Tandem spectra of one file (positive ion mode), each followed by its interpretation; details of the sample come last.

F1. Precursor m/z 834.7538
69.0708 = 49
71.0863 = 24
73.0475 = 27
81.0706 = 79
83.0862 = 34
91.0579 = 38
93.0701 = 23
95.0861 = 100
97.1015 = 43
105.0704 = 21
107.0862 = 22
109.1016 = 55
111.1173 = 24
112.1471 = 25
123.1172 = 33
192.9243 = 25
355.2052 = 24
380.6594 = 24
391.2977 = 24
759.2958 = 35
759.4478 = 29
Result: Best ion formula, uncertain: C52H100NO6+. RT 23.9 min.

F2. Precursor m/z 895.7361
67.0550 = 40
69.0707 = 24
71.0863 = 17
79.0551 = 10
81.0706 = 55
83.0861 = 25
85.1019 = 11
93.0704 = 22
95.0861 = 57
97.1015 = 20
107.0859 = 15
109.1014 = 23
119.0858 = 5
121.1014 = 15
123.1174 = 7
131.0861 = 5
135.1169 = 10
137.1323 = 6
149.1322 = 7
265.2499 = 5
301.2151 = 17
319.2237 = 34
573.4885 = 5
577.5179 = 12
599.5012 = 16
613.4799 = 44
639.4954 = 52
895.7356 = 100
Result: Best ion formula, uncertain: C55H100NaO7+. RT 24.4 min.

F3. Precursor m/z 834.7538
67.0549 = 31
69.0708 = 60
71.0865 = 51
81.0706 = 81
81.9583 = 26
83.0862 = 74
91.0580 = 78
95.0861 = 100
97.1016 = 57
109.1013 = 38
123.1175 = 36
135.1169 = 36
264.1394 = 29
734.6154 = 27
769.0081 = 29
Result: Peaks explained: 97.1016 C7H13+, 95.0861 C7H11+, 83.0862 C6H11+, 81.0706 C6H9+, 71.0865 C5H11+, 69.0708 C5H9+. Best ion formula, uncertain: C52H100NO6+. RT 24.0 min.

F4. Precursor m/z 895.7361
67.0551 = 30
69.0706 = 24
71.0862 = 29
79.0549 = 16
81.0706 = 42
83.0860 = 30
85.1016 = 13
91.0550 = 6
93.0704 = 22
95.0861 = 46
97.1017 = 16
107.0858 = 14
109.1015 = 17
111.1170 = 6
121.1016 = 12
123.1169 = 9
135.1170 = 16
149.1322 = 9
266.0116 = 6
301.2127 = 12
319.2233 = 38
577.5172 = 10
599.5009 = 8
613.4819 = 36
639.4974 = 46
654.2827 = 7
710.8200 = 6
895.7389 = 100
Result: Best ion formula, uncertain: C55H100NaO7+. RT 24.3 min.

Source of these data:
Species: Homo sapiens
Instrument: Q Exactive Plus
Run details: extract: MTBE/methanol; material: blood plasma
Data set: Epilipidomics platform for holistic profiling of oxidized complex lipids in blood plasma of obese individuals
